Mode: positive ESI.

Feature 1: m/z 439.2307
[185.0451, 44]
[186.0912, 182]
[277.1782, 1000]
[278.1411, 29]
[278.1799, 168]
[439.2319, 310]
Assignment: Composition C21H36NaO8+; not identified further. RT = 5.1 min.
Peak formulas, by exact mass: m/z 439.2319 C21H36NaO8+ (precursor); m/z 277.1782 C15H26NaO3+; m/z 185.0451 C8H9O5+

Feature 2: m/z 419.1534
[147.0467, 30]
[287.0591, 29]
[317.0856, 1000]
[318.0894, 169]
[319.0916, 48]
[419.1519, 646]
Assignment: Likely formula C16H28O11 ([M+Na]+, ion C16H28NaO11+). Likely class: Fatty Acyls. RT = 2.6 min.
Peak formulas, by exact mass: m/z 419.1519 C16H28NaO11+ (precursor); m/z 317.0856 C11H18NaO9+
Possible structures for C16H28O11 [M+Na]+ (probability): CCC(C)C(=O)OC1OC(COC2OCC(O)C(O)C2O)C(O)C(O)C1O, p=14%; 1-(3-Methylbutanoyl)-6-apiosylglucose, CC(C)CC(=O)OC1OC(COC2OCC(O)(CO)C2O)C(O)C(O)C1O, p=6%; not listed, p=80%

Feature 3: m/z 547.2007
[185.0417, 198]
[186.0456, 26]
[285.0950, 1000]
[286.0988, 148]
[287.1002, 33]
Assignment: Composition C22H36NaO14+; not identified further. RT = 1.2 min.
Peak formulas, by exact mass: m/z 285.0950 C11H18NaO7+; m/z 185.0417 C6H10NaO5+

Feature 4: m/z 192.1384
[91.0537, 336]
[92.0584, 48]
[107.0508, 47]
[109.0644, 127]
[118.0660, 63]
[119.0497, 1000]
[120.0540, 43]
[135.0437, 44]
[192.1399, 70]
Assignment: Composition C12H18NO+; not identified further. RT = 5.2 min.
Peak formulas, by exact mass: m/z 192.1399 C12H18NO+ (precursor); m/z 119.0497 C8H7O+; m/z 118.0660 C8H8N+; m/z 109.0644 C7H9O+; m/z 91.0537 C7H7+

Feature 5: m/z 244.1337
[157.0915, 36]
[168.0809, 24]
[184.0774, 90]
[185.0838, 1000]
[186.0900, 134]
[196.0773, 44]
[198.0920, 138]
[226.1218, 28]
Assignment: Likely formula C15H17NO2 ([M+H]+, ion C15H18NO2+). RT = 5.1 min.
Peak formulas, by exact mass: m/z 198.0920 C13H12NO+; m/z 185.0838 C12H11NO+•
Possible structures for C15H17NO2 [M+H]+ (probability): CC(CO)Oc1ccc(Nc2ccccc2)cc1 (in silico), p=11%; 1-(4-phenoxyanilino)propan-2-ol, CC(O)CNc1ccc(Oc2ccccc2)cc1, p=5%; not listed, p=84%

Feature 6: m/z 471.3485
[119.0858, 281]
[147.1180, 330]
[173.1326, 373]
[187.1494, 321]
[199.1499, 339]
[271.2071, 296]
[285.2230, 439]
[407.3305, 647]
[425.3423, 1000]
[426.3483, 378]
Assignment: Composition C30H47O4+; not identified further. RT = 5.9 min.
Peak formulas, by exact mass: m/z 425.3423 C29H45O2+; m/z 407.3305 C29H43O+; m/z 173.1326 C13H17+; m/z 119.0858 C9H11+

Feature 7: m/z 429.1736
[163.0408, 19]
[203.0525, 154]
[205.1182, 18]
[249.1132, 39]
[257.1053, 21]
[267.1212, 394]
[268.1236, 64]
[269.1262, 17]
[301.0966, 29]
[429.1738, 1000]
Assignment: Likely formula C18H30O10 ([M+Na]+, ion C18H30NaO10+). RT = 3.9 min.
Peak formulas, by exact mass: m/z 429.1738 C18H30NaO10+ (precursor); m/z 267.1212 C12H20NaO5+; m/z 203.0525 C6H12NaO6+
Possible structures for C18H30O10 [M+Na]+ (probability): CC(CC=CCC(C)C(CC(=O)O)OC1OC(CO)C(O)C(O)C1O)C(=O)O, p=10%; not listed, p=90%

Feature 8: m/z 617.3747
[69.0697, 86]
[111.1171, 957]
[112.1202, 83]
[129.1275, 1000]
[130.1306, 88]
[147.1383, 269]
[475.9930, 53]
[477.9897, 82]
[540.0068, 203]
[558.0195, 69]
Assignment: Composition C28H57O14+; not identified further. RT = 3.8 min.
Peak formulas, by exact mass: m/z 147.1383 C8H19O2+; m/z 129.1275 C8H17O+; m/z 111.1171 C8H15+; m/z 69.0697 C5H9+
Possible structures for C14H28O7 [2M+H]+ (probability): CC(O)CCCC(C)(C)OC1OC(CO)C(O)C(O)C1O (in silico), p=12%; CC(O)CCCCC(C)OC1OC(CO)C(O)C(O)C1O (in silico), p=3%; CC(CCCC(C)(C)O)OC1OC(CO)C(O)C(O)C1O (in silico), p=3%; not listed, p=82%

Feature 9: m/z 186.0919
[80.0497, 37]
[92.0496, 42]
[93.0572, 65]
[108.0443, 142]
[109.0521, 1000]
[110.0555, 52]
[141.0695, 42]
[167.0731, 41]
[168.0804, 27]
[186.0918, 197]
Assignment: Composition C12H12NO+; not identified further. RT = 5.1 min.
Peak formulas, by exact mass: m/z 186.0918 C12H12NO+ (precursor); m/z 141.0695 C11H9+; m/z 109.0521 C6H7NO+•; m/z 108.0443 C6H6NO+; m/z 92.0496 C6H6N+

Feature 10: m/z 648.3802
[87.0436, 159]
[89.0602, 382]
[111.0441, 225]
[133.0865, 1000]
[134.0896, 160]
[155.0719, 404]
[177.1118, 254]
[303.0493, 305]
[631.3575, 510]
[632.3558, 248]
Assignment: Likely formula C28H54O15 ([M+NH4]+, ion C28H58NO15+). RT = 3.9 min.
Peak formulas, by exact mass: m/z 177.1118 C8H17O4+; m/z 133.0865 C6H13O3+; m/z 111.0441 C6H7O2+; m/z 89.0602 C4H9O2+; m/z 87.0436 C4H7O2+
Possible structures for C28H54O15 [M+NH4]+ (probability): OCCOCCOCCOCCOCCOCCOC1COC2C(OCCOCCOCCOCCOCCO)COC12 (in silico), p=8%; O=C(O)CCCCC(=O)OCCOCCOCCOCCOCCOCCOCCOCCOCCOCCOCCO, p=5%; not listed, p=87%

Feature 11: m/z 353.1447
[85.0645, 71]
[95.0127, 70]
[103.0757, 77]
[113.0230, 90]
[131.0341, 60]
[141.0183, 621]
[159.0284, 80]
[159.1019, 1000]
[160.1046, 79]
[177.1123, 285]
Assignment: Likely formula C14H24O10 ([M+H]+, ion C14H25O10+). RT = 3.0 min.
Peak formulas, by exact mass: m/z 177.1123 C8H17O4+; m/z 159.1019 C8H15O3+; m/z 159.0284 C6H7O5+; m/z 141.0183 C6H5O4+; m/z 131.0341 C5H7O4+; m/z 113.0230 C5H5O3+; m/z 103.0757 C5H11O2+; m/z 95.0127 C5H3O2+; m/z 85.0645 C5H9O+

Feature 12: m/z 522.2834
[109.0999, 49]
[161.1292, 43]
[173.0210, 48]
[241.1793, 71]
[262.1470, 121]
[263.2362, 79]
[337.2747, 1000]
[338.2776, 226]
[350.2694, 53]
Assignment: Composition C24H45NO9P+; not identified further. Likely class: Glycerophospholipids. RT = 6.6 min.
Peak formulas, by exact mass: m/z 350.2694 C21H36NO3+; m/z 337.2747 C21H37O3+; m/z 241.1793 C14H25O3+; m/z 173.0210 C3H10O6P+

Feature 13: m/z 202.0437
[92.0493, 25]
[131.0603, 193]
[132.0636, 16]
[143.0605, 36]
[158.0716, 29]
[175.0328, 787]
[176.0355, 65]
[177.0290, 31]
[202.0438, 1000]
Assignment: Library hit: Thiabendazole; C10H7N3S; [M+H]+; c1ccc2[nH]c(-c3cscn3)nc2c1. RT = 2.1 min.
Peak formulas, by exact mass: m/z 202.0438 C10H8N3S+ (precursor); m/z 175.0328 C9H7N2S+; m/z 158.0716 C9H8N3+; m/z 143.0605 C9H7N2+; m/z 131.0603 C8H7N2+; m/z 92.0493 C6H6N+

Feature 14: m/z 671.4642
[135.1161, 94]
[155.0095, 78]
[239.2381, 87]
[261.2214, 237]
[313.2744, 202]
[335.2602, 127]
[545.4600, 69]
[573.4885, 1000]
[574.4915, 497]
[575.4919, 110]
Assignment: Likely formula C37H67O8P ([M+H]+, ion C37H68O8P+). Likely class: Glycerophospholipids. RT = 9.2 min.
Peak formulas, by exact mass: m/z 573.4885 C37H65O4+; m/z 313.2744 C19H37O3+; m/z 261.2214 C18H29O+; m/z 239.2381 C16H31O+; m/z 135.1161 C10H15+

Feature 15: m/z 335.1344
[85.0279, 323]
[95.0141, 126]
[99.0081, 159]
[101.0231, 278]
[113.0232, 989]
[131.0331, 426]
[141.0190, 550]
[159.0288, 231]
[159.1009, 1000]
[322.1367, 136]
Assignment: Composition C14H23O9+; not identified further. RT = 3.0 min.
Peak formulas, by exact mass: m/z 159.1009 C8H15O3+; m/z 159.0288 C6H7O5+; m/z 141.0190 C6H5O4+; m/z 131.0331 C5H7O4+; m/z 113.0232 C5H5O3+; m/z 101.0231 C4H5O3+; m/z 99.0081 C4H3O3+; m/z 85.0279 C4H5O2+

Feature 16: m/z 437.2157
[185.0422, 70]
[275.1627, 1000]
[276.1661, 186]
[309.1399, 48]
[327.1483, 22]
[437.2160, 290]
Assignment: Likely formula C21H34O8 ([M+Na]+, ion C21H34NaO8+). RT = 5.0 min.
Peak formulas, by exact mass: m/z 437.2160 C21H34NaO8+ (precursor); m/z 275.1627 C15H24NaO3+; m/z 185.0422 C6H10NaO5+

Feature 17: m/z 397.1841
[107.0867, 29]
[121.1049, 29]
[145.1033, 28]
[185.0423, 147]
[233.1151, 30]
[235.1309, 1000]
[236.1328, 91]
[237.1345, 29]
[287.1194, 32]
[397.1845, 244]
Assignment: Likely formula C18H30O8 ([M+Na]+, ion C18H30NaO8+). RT = 4.3 min.
Peak formulas, by exact mass: m/z 397.1845 C18H30NaO8+ (precursor); m/z 235.1309 C12H20NaO3+; m/z 185.0423 C6H10NaO5+

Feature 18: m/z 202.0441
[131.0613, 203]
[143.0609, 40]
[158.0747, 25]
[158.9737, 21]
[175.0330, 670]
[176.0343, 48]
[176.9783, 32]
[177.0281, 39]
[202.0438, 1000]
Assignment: Neutral formula C10H7N3S ([M+H]+); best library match Thiabendazole, SMILES c1ccc2[nH]c(-c3cscn3)nc2c1. RT = 2.7 min.
Peak formulas, by exact mass: m/z 202.0438 C10H8N3S+ (precursor); m/z 175.0330 C9H7N2S+; m/z 143.0609 C9H7N2+; m/z 131.0613 C8H7N2+

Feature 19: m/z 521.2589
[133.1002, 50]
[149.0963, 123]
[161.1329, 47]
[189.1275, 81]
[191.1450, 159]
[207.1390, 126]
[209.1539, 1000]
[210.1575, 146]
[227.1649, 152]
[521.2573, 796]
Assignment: Composition C24H41O12+; not identified further. RT = 3.6 min.
Peak formulas, by exact mass: m/z 521.2573 C24H41O12+ (precursor); m/z 227.1649 C13H23O3+; m/z 209.1539 C13H21O2+; m/z 207.1390 C13H19O2+; m/z 189.1275 C13H17O+; m/z 161.1329 C12H17+; m/z 149.0963 C10H13O+

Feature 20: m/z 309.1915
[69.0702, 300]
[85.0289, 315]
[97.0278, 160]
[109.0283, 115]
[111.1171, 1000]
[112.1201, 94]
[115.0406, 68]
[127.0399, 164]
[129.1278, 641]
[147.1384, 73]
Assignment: Likely formula C14H28O7 ([M+H]+, ion C14H29O7+). RT = 3.8 min.
Peak formulas, by exact mass: m/z 147.1384 C8H19O2+; m/z 129.1278 C8H17O+; m/z 127.0399 C6H7O3+; m/z 111.1171 C8H15+; m/z 109.0283 C6H5O2+; m/z 97.0278 C5H5O2+; m/z 85.0289 C4H5O2+; m/z 69.0702 C5H9+

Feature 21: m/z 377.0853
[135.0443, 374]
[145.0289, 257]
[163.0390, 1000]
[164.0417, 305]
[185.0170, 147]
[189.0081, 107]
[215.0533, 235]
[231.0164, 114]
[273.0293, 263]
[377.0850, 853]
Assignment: [M+Na]+ of C16H18O9: Chlorogenic Acid, O=C(C=Cc1ccc(O)c(O)c1)OC1CC(O)(C(=O)O)CC(O)C1O, or an isomer much like it. RT = 2.2 min.
Peak formulas, by exact mass: m/z 377.0850 C16H18NaO9+ (precursor); m/z 215.0533 C7H12NaO6+; m/z 163.0390 C9H7O3+; m/z 145.0289 C9H5O2+; m/z 135.0443 C8H7O2+
Possible structures for C16H18O9 [M+Na]+ (probability): Chlorogenic Acid, O=C(C=Cc1ccc(O)c(O)c1)OC1CC(O)(C(=O)O)CC(O)C1O, p=45%; Cryptochlorogenic acid, O=C(C=Cc1ccc(O)c(O)c1)OC1C(O)CC(O)(C(=O)O)CC1O, p=13%; 1-Caffeoylquinic acid, O=C(C=Cc1ccc(O)c(O)c1)OC1(C(=O)O)CC(O)C(O)C(O)C1, p=5%; not listed, p=37%

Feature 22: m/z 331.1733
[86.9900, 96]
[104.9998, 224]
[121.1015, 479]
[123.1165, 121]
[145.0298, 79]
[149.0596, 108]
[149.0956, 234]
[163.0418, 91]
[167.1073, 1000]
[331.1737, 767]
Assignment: Likely formula C14H28O7 ([M+Na]+, ion C14H28NaO7+). Likely class: Fatty Acyls. Another ion of the same compound would help confirm this. RT = 3.8 min.
Peak formulas, by exact mass: m/z 331.1737 C14H28NaO7+ (precursor); m/z 167.1073 C10H15O2+; m/z 149.0956 C10H13O+; m/z 149.0596 C9H9O2+; m/z 123.1165 C9H15+; m/z 121.1015 C9H13+

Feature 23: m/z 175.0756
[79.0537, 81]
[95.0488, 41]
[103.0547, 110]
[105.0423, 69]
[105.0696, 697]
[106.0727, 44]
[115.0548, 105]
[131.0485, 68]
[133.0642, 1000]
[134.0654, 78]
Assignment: Composition C11H11O2+; not identified further. RT = 5.7 min.
Peak formulas, by exact mass: m/z 133.0642 C9H9O+; m/z 131.0485 C9H7O+; m/z 115.0548 C9H7+; m/z 105.0696 C8H9+; m/z 103.0547 C8H7+; m/z 95.0488 C6H7O+; m/z 79.0537 C6H7+
Possible structures for C11H12O3 [M+H-H2O]+ (probability): [4-[(1S)-1-hydroxyprop-2-enyl]phenyl] acetate, C=CC(O)c1ccc(OC(C)=O)cc1, p=18%; not listed, p=82%

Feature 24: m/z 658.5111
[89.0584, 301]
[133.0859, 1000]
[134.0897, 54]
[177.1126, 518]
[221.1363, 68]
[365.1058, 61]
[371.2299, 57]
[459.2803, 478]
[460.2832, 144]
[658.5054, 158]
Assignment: Likely formula C33H68O11 ([M+NH4]+, ion C33H72NO11+). Likely class: Organooxygen compounds. RT = 8.1 min.
Peak formulas, by exact mass: m/z 658.5054 C33H72NO11+ (precursor); m/z 459.2803 C20H43O11+; m/z 177.1126 C8H17O4+; m/z 133.0859 C6H13O3+
Possible structures for C33H68O11 [M+NH4]+ (probability): CCCCCCCCCCCC(C)OCCOCCOCCOCCOCCOCCOCCOCCOCCOCCO, p=13%; C13-Alcohol-10-ethoxylate, CCCCCCCCCCCCCOCCOCCOCCOCCOCCOCCOCCOCCOCCOCCO, p=11%; not listed, p=76%

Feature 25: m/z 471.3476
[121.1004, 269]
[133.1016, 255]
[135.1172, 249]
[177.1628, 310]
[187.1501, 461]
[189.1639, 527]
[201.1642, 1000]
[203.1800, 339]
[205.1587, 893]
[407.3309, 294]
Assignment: Composition C30H47O4+; not identified further. RT = 6.3 min.
Peak formulas, by exact mass: m/z 407.3309 C29H43O+; m/z 205.1587 C14H21O+; m/z 203.1800 C15H23+; m/z 201.1642 C15H21+; m/z 189.1639 C14H21+; m/z 135.1172 C10H15+; m/z 133.1016 C10H13+; m/z 121.1004 C9H13+
Possible structures (probability): euscaphic acid, CC1CCC2(C(=O)O)CCC3(C)C(=CCC4C5(C)CC(O)C(O)C(C)(C)C5CCC43C)C2C1(C)O as [M+H-H2O]+, p=30%; Goreishic acid I, CC1=C2C3=CCC4C5(C)CC(O)C(O)C(C)(C)C5CCC4(C)C3(C)CCC2(C(=O)O)CCC1C as [M+H]+, p=4%; 3-Oxopomolic acid, CC1CCC2(C(=O)O)CCC3(C)C(=CCC4C5(C)CCC(=O)C(C)(C)C5CCC43C)C2C1(C)O as [M+H]+, p=3%; not listed, p=63%

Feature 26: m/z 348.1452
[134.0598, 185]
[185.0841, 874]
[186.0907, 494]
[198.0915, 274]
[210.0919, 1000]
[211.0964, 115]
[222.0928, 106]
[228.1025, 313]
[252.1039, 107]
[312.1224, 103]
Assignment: Likely formula C18H21NO6 ([M+H]+, ion C18H22NO6+). RT = 3.8 min.
Peak formulas, by exact mass: m/z 312.1224 C18H18NO4+; m/z 228.1025 C14H14NO2+; m/z 210.0919 C14H12NO+; m/z 198.0915 C13H12NO+; m/z 186.0907 C12H12NO+; m/z 185.0841 C12H11NO+•; m/z 134.0598 C8H8NO+
Possible structures for C18H21NO6 [M+H]+ (probability): OCC1OC(Nc2ccc(Oc3ccccc3)cc2)C(O)C(O)C1O (in silico), p=14%; 2-(2-anilinophenoxy)-6-(hydroxymethyl)oxane-3,4,5-triol, OCC1OC(Oc2ccccc2Nc2ccccc2)C(O)C(O)C1O, p=3%; not listed, p=83%

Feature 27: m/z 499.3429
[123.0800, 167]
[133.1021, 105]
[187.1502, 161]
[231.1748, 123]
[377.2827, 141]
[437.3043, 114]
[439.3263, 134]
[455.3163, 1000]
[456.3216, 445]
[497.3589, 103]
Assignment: Composition C31H47O5+; not identified further. RT = 7.3 min.
Peak formulas, by exact mass: m/z 455.3163 C29H43O4+; m/z 437.3043 C29H41O3+; m/z 231.1748 C16H23O+; m/z 133.1021 C10H13+; m/z 123.0800 C8H11O+

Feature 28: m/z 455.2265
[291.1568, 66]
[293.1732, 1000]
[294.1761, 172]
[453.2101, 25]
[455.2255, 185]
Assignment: Likely formula C21H36O9 ([M+Na]+, ion C21H36NaO9+). RT = 4.3 min.
Peak formulas, by exact mass: m/z 455.2255 C21H36NaO9+ (precursor); m/z 293.1732 C15H26NaO4+; m/z 291.1568 C15H24NaO4+

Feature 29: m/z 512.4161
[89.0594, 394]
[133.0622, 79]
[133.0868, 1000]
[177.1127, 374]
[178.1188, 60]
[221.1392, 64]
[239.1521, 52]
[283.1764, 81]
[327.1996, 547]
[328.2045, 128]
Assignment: Likely formula C26H54O8 ([M+NH4]+, ion C26H58NO8+). RT = 7.8 min.
Peak formulas, by exact mass: m/z 283.1764 C12H27O7+; m/z 221.1392 C10H21O5+; m/z 177.1127 C8H17O4+; m/z 133.0868 C6H13O3+; m/z 89.0594 C4H9O2+
Possible structures for C26H54O8 [M+NH4]+ (probability): Dodecylheptaglycol, CCCCCCCCCCCCOCCOCCOCCOCCOCCOCCOCCO, p=38%; CCCCCCCCCCC(C)OCCOCCOCCOCCOCCOCCOCCO (in silico), p=4%; CCCCCCCC(CCCC)OCCOCCOCCOCCOCCOCCOCCO, p=4%; not listed, p=54%

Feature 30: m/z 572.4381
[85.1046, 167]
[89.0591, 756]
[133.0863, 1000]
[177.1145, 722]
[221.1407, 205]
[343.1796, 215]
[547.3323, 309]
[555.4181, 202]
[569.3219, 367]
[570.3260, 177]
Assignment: Composition C28H62NO10+; not identified further. Likely class: Organooxygen compounds. RT = 7.1 min.
Peak formulas, by exact mass: m/z 221.1407 C13H19NO2+•; m/z 177.1145 C11H15NO+•; m/z 133.0863 C6H13O3+; m/z 89.0591 C4H9O2+

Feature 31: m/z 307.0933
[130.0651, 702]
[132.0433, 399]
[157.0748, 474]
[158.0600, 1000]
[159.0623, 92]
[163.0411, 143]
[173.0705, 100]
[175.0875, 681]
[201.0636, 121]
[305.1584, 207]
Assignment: Likely formula C14H14N2O6 ([M+H]+, ion C14H15N2O6+). RT = 2.3 min.
Peak formulas, by exact mass: m/z 201.0636 C8H11NO5+•; m/z 175.0875 C10H11N2O+; m/z 173.0705 C10H9N2O+; m/z 158.0600 C10H8NO+; m/z 130.0651 C9H8N+

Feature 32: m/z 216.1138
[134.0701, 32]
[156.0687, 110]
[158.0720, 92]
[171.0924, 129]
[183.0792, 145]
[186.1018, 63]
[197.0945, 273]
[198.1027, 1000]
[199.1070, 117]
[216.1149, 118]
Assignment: Likely formula C12H13N3O ([M+H]+, ion C12H14N3O+). RT = 4.0 min.
Peak formulas, by exact mass: m/z 216.1149 C12H14N3O+ (precursor); m/z 198.1027 C12H12N3+; m/z 197.0945 C12H11N3+•; m/z 186.1018 C11H12N3+; m/z 183.0792 C11H9N3+•; m/z 171.0924 C11H11N2+; m/z 158.0720 C9H8N3+; m/z 156.0687 C10H8N2+•

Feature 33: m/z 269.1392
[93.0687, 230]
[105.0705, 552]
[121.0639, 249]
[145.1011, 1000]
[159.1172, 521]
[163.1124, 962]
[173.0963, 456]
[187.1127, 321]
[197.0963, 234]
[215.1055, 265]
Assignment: Likely formula C14H20O5 ([M+H]+, ion C14H21O5+). RT = 4.1 min.
Peak formulas, by exact mass: m/z 197.0963 C14H13O+; m/z 187.1127 C13H15O+; m/z 173.0963 C12H13O+; m/z 163.1124 C11H15O+; m/z 159.1172 C12H15+; m/z 145.1011 C11H13+; m/z 105.0705 C8H9+

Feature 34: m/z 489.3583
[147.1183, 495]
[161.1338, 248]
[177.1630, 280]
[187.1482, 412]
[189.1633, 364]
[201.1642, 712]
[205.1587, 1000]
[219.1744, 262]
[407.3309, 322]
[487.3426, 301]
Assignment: [M+H]+ of C30H48O5: euscaphic acid, CC1CCC2(C(=O)O)CCC3(C)C(=CCC4C5(C)CC(O)C(O)C(C)(C)C5CCC43C)C2C1(C)O, or an isomer much like it. RT = 6.3 min.
Peak formulas, by exact mass: m/z 407.3309 C29H43O+; m/z 219.1744 C15H23O+; m/z 205.1587 C14H21O+; m/z 201.1642 C15H21+; m/z 189.1633 C14H21+; m/z 187.1482 C14H19+; m/z 177.1630 C13H21+
Possible structures for C30H48O5 [M+H]+ (probability): euscaphic acid, CC1CCC2(C(=O)O)CCC3(C)C(=CCC4C5(C)CC(O)C(O)C(C)(C)C5CCC43C)C2C1(C)O, p=31%; arjunic acid, CC1(C)CCC2(C(=O)O)CCC3(C)C(=CCC4C5(C)CC(O)C(O)C(C)(C)C5CCC43C)C2C1O, p=7%; CC(C(=O)O)C1(O)CCC2C3=CCC4C5(C)CC(O)C(O)C(C)(C)C5CCC4(C)C3(C)CCC21C, p=4%; CC1(C)CCC2(C(=O)O)CCC3(C)C(=CCC4C5(C)CC(O)C(O)C(C)(C)C5CCC43C)C2(O)C1, p=4%; not listed, p=54%

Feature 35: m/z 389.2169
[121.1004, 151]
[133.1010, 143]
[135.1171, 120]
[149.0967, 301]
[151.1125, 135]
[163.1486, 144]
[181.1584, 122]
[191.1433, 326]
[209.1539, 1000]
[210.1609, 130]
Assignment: Likely formula C19H32O8 ([M+H]+, ion C19H33O8+). RT = 3.6 min.
Peak formulas, by exact mass: m/z 209.1539 C13H21O2+; m/z 191.1433 C13H19O+; m/z 181.1584 C12H21O+; m/z 163.1486 C12H19+; m/z 151.1125 C10H15O+; m/z 149.0967 C10H13O+; m/z 135.1171 C10H15+; m/z 133.1010 C10H13+; m/z 121.1004 C9H13+

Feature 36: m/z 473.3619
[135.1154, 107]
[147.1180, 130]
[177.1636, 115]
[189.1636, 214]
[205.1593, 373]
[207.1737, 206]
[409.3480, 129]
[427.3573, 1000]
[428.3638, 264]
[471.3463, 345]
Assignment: Likely formula C30H48O4 ([M+H]+, ion C30H49O4+). RT = 6.9 min.
Peak formulas, by exact mass: m/z 427.3573 C29H47O2+; m/z 409.3480 C29H45O+; m/z 207.1737 C14H23O+; m/z 205.1593 C14H21O+; m/z 189.1636 C14H21+; m/z 177.1636 C13H21+
Possible structures for C30H48O4 [M+H]+ (probability): Hederagenin, CC1(C)CCC2(C(=O)O)CCC3(C)C(=CCC4C5(C)CCC(O)C(C)(CO)C5CCC43C)C2C1, p=7%; Maslinic acid, CC1(C)CCC2(C(=O)O)CCC3(C)C(=CCC4C5(C)CC(O)C(O)C(C)(C)C5CCC43C)C2C1, p=7%; Corosolic acid, CC1CCC2(C(=O)O)CCC3(C)C(=CCC4C5(C)CC(O)C(O)C(C)(C)C5CCC43C)C2C1C, p=5%; 24-hydroxyursolic acid, CC1CCC2(C(=O)O)CCC3(C)C(=CCC4C5(C)CCC(O)C(C)(CO)C5CCC43C)C2C1C, p=3%; not listed, p=78%

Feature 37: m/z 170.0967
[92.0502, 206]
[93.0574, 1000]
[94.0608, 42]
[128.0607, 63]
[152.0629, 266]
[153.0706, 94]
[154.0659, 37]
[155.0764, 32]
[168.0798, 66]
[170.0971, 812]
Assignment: Composition C12H12N+; not identified further. RT = 6.4 min.
Peak formulas, by exact mass: m/z 170.0971 C12H12N+ (precursor); m/z 153.0706 C12H9+; m/z 152.0629 C12H8+•; m/z 93.0574 C6H7N+•; m/z 92.0502 C6H6N+

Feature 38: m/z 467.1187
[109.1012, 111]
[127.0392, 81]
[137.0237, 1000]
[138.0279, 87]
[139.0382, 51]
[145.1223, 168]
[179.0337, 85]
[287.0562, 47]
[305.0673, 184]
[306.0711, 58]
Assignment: Likely formula C21H22O12 ([M+H]+, ion C21H23O12+). RT = 3.1 min.
Peak formulas, by exact mass: m/z 287.0562 C15H11O6+; m/z 179.0337 C9H7O4+; m/z 139.0382 C7H7O3+; m/z 137.0237 C7H5O3+; m/z 127.0392 C6H7O3+; m/z 109.1012 C8H13+

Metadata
Source given for the study: food metagenome
Instrument: maXis
Run details: extract: ethanol-water (19:1); material: Apple_raw; setting: solid material, frozen; food category: food_source_plant; method: C18 reverse phase UHPLC, ESI positive, Bruker maXis impact HD
Data set: GFOP - Food - Beverage - Data set 1
